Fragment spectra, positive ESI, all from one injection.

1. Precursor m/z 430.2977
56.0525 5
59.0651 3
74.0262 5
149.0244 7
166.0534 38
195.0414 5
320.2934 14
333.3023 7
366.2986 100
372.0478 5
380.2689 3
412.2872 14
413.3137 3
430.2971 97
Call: C23H44NO4S+; most likely C23H43NO4S as [M+H]+. No structure assigned. Class: Carboxylic acids and derivatives. (p = 0.94). Eluted at 75 s.
Peak formulas, by exact mass: 149.0244 C8H5O3+; 166.0534 C5H12NO3S+; 320.2934 C21H38NO+ loss of C2H6O3S; 333.3023 C19H41O4+ loss of C4H3NS; 366.2986 C22H40NO3+ loss of CH4OS; 412.2872 C23H42NO3S+ loss of H2O; 430.2971 precursor

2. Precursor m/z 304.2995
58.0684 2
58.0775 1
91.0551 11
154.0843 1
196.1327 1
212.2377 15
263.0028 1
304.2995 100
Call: [M]+ of C21H38N: Benzododecinium, CCCCCCCCCCCC[N+](C)(C)Cc1ccccc1, or an isomer much like it. Class: Benzene and substituted derivatives. (p = 0.94). Eluted at 60 s.
Peak formulas, by exact mass: 91.0551 C7H7+; 212.2377 C14H30N+ loss of C7H8; 304.2995 precursor
Candidates for C21H38N [M]+, with the chance of each: Benzododecinium, CCCCCCCCCCCC[N+](C)(C)Cc1ccccc1, p=0.94; none of these, p=0.06

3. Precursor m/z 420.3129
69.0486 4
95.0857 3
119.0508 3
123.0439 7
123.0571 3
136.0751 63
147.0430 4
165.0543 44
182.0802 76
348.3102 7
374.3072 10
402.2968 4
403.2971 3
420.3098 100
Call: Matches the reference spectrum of Tyr-C16:0. Formula C25H41NO4, ion [M+H]+, structure CCCCCCCCCCCCCCCC(=O)NC(Cc1ccc(O)cc1)C(=O)O. Chain, branch and double-bond positions are not determined. Compound class: Organic acids and derivatives > Carboxylic acids and derivatives. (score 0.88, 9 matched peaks). Eluted at 75 s.
Peak formulas, by exact mass: 95.0857 C7H11+; 123.0439 C7H7O2+; 136.0751 C8H10NO+; 147.0430 C9H7O2+; 165.0543 C9H9O3+; 182.0802 C9H12NO3+; 420.3098 precursor

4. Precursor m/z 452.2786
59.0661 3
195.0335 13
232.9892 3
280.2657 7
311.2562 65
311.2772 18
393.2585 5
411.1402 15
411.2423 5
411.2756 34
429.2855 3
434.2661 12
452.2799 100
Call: C23H43NNaO4S+; most likely C23H43NO4S as [M+Na]+. No structure assigned. Class: Carboxylic acids and derivatives. Another ion of the same compound would help confirm this. (p = 0.91). Eluted at 76 s.
Peak formulas, by exact mass: 280.2657 C18H34NO+ loss of C5H9NaO3S; 311.2772 C20H39S+ loss of C3H4NNaO4; 452.2799 precursor

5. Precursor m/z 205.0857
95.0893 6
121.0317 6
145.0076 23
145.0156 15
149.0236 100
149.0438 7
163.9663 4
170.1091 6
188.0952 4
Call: Composition C12H13O3+; not identified further. (p = 0.91). Eluted at 65 s.
Peak formulas, by exact mass: 149.0236 C8H5O3+ loss of C4H8

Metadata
Organism: Rattus norvegicus
Material: mammary gland fat pad
Method: QTOF positive mode
Dataset: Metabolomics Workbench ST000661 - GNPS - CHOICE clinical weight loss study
